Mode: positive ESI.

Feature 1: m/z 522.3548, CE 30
>33%: 104.107 [C5H14NO+] 184.073 [C5H15NO4P+]. 8-33%: 88.112 [C5H14N+] 504.347 522.358 [C26H53NO7P+ precursor]. <8%: 275.045.
Composition C26H53NO7P+; not identified further. Likely class: Glycerophospholipids. Elutes at 3.6 min.

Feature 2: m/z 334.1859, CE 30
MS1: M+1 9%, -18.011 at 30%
>33%: 57.033 [C3H5O+] 59.049 [C3H7O+] 69.070 [C5H9+] 95.085 [C7H11+] 97.065 [C6H9O+] 101.060 [C5H9O2+] 111.080 [C7H11O+] 113.060 [C6H9O2+] 115.076 [C6H11O2+] 123.117 [C9H15+] 131.070 [C6H11O3+] 145.879 268.304.
Composition C15H28NO7+; not identified further. Elutes at 3.6 min.

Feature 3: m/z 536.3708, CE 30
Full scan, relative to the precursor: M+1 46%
>33%: 184.073 [C5H15NO4P+]. <8%: 86.096 88.112 104.107.
lysophosphatidylcholine; LPC 19:1; C27H54NO7P; [M+H]+. Elutes at 3.6 min.

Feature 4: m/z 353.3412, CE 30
>33%: 69.070 [C5H9+] 81.070 [C6H9+] 83.085 [C6H11+] 95.086 [C7H11+] 97.101 [C7H13+] 109.101 [C8H13+] 111.117 [C8H15+] 123.080 [C8H11O+] 123.117 [C9H15+] 137.133 [C10H17+] 151.149 181.159 [C12H21O+]. 8-33%: 113.096 [C7H13O+] 169.123.
Composition C23H45O2+; not identified further. Elutes at 3.6 min.

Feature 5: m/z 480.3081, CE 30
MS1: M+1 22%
>33%: 339.289 [C21H39O3+]. 8-33%: 88.112 [C5H14N+] 101.060 [C5H9O2+] 109.101 [C8H13+] 308.295 [C20H38NO+].
Lipid: LPE 18:1 (C23H46NO7P, [M+H]+). Elutes at 3.6 min.

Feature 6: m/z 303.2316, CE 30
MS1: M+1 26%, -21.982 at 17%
>33%: 303.231 [C20H31O2+ precursor]. 8-33%: 95.085 [C7H11+] 109.101 [C8H13+]. <8%: 93.070 [C7H9+] 128.976 300.978.
Composition C20H31O2+; not identified further. Likely class: Prenol lipids. Elutes at 3.6 min.

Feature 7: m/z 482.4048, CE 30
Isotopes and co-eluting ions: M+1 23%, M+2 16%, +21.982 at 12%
>33%: 89.059 133.085 283.173. 8-33%: 59.060 123.117 [C9H15+] 177.113 446.135.
Likely formula C25H52O7 ([M+NH4]+, ion C25H56NO7+). Elutes at 3.6 min.
Structure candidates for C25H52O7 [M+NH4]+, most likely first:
CCCCCCCCCCCCCOCCOCCOCCOCCOCCOCCO: 28%
CCCCCCCCCCCC(C)OCCOCCOCCOCCOCCOCCO (in silico): 6%
something else: 66%

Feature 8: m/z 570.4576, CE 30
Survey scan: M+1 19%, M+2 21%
>33%: 89.059 [C4H9O2+] 133.086 [C6H13O3+]. 8-33%: 73.882 87.044 [C4H7O2+] 119.085 [C9H11+] 177.112 [C8H17O4+] 327.287 371.229 381.766. <8%: 160.833.
Likely formula C29H60O9 ([M+NH4]+, ion C29H64NO9+). Elutes at 3.6 min.
Structure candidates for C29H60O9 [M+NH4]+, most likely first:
CCCCCCCCCCCC(C)OCCOCCOCCOCCOCCOCCOCCOCCO: 26%
CCCCCCCCCCCCCOCCOCCOCCOCCOCCOCCOCCOCCO: 14%
CCCCCCCCCCC(CC)OCCOCCOCCOCCOCCOCCOCCOCCO (in silico): 4%
CCCCCCC(CCCCCC)OCCOCCOCCOCCOCCOCCOCCOCCO (in silico): 3%
something else: 53%

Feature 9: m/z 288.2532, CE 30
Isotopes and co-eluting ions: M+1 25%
>33%: 88.076 [C4H10NO+] 106.086 [C4H12NO2+]. 8-33%: 51.057 227.201 270.280.
Lauryl diethanolamide, CCCCCCCCCCCC(=O)N(CCO)CCO or a close isomer (C16H33NO3, [M+H]+). Likely class: Fatty Acyls. Elutes at 3.6 min.
Structure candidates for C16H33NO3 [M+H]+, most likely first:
Lauryl diethanolamide, CCCCCCCCCCCC(=O)N(CCO)CCO: 16%
something else: 84%

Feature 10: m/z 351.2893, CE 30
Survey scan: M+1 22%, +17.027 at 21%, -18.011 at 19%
>33%: 85.065 [C5H9O+] 97.101 [C7H13+] 109.101 [C8H13+] 121.101 [C9H13+] 123.117 [C9H15+] 135.117 [C10H15+] 137.133 [C10H17+] 163.149 181.159 [C12H21O+] 333.275.
Composition C22H39O3+; not identified further. Elutes at 3.6 min.
Structure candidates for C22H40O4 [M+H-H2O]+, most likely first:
CCC=CC(CC)CC(CC)CC1(CC)CC(CC)C(CC(=O)O)OO1: 10%
something else: 90%

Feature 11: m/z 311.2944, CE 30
>33%: 69.070 [C5H9+] 95.085 [C7H11+] 109.101 [C8H13+] 111.117 [C8H15+] 123.117 [C9H15+] 151.149 [C11H19+]. 8-33%: 92.016 165.163 [C12H21+].
Composition C20H39O2+; not identified further. Elutes at 3.6 min.

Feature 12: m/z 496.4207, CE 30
>33%: 89.059 133.086 283.175 [C12H27O7+] 355.281. 8-33%: 71.086 [C5H11+] 72.081 112.054 171.796 177.112.
Composition C26H58NO7+; not identified further. Elutes at 3.7 min.

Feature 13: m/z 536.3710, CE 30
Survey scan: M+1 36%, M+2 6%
>33%: 184.073 [C5H15NO4P+]. 8-33%: 104.107 [C5H14NO+]. <8%: 86.096 518.361 536.370 [C27H55NO7P+ precursor].
LPC 19:1, C27H54NO7P, [M+H]+; lysophosphatidylcholine by its class-specific fragments. Elutes at 3.7 min.

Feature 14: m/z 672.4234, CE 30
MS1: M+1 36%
>33%: 184.073 [C5H15NO4P+]. <8%: 86.096 672.423 [C35H63NO9P+ precursor].
Composition C35H63NO9P+; not identified further. Likely class: Glycerophospholipids. Elutes at 3.7 min.

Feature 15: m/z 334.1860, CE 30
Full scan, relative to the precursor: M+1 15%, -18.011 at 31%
>33%: 57.033 [C3H5O+] 74.001 83.050 97.065 [C6H9O+] 101.060 [C5H9O2+] 109.101 [C8H13+] 113.059 [C6H9O2+] 123.080 [C8H11O+] 131.070 [C6H11O3+] 201.989.
Tentative composition C15H28NO7+. Elutes at 3.7 min.

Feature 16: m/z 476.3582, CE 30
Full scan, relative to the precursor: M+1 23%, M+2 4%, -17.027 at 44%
>33%: 117.054 [C5H9O3+] 381.300 [C23H41O4+ (C2H9NO3 lost)]. 8-33%: 265.253 [C18H33O+] 339.288 [C21H39O3+]. <8%: 59.060 81.070 95.086 97.101 101.060 109.101 [C8H13+] 121.102 123.117 [C9H15+] 159.065 [C7H11O4+] 382.301.
Composition C25H50NO7+; not identified further. Elutes at 3.7 min.

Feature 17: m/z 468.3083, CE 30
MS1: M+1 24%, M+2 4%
>33%: 327.289 [C20H39O3+]. 8-33%: 62.060 [C2H8NO+] 89.059 [C4H9O2+]. <8%: 57.070 88.112 123.117 133.086 [C6H13O3+] 155.011 184.073 296.295 [C19H38NO+] 327.238 328.293.
Fragments are those of a lysophosphatidylethanolamine. Mass fits LPE 17:0, C22H46NO7P, as [M+H]+. Elutes at 3.7 min.

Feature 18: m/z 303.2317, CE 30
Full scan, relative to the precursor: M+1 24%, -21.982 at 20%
>33%: 303.232 [C20H31O2+ precursor]. 8-33%: 95.085 [C7H11+]. <8%: 94.132 110.113.
Composition C20H31O2+; not identified further. Elutes at 3.7 min.

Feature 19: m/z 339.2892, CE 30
>33%: 95.085 [C7H11+] 97.101 [C7H13+] 109.101 [C8H13+] 321.281 339.290 [C21H39O3+ precursor]. 8-33%: 55.054 [C4H7+] 83.086 [C6H11+] 123.116 [C9H15+] 135.117 [C10H15+] 149.133 [C11H17+] 151.148 [C11H19+] 294.021.
Composition C21H39O3+; not identified further. Elutes at 3.7 min.
Structure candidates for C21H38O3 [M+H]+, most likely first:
3-hexadecylidene-5-(hydroxymethyl)oxolan-2-one, CCCCCCCCCCCCCCCC=C1CC(CO)OC1=O: 13%
Glycidyl oleate, CCCCCCCCC=CCCCCCCCC(=O)OCC1CO1: 6%
something else: 81%

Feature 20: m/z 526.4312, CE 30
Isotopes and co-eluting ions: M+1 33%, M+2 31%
>33%: 89.060 133.086. 8-33%: 64.013 88.112 102.091 177.112 192.891 327.201 [C14H31O8+] 470.119.
Likely formula C27H56O8 ([M+NH4]+, ion C27H60NO8+). Elutes at 3.7 min.
Structure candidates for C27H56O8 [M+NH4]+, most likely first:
CCCCCCCCCCCCCOCCOCCOCCOCCOCCOCCOCCO: 19%
CCCCCCCCCCCC(C)OCCOCCOCCOCCOCCOCCOCCO (in silico): 10%
something else: 71%

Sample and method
Organism or sample type: Caenorhabditis elegans
Acquired on: Thermo Orbitrap ID-X Tribrid
Study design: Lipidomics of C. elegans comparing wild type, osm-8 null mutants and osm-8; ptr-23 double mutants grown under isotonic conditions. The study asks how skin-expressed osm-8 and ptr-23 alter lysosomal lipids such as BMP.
Material: whole worms (day 1 adults)
Medium: NGM plates with OP50, 51 mM NaCl
Method: positive mode lipidomics, C18
Time: day 1 adult
Genotype: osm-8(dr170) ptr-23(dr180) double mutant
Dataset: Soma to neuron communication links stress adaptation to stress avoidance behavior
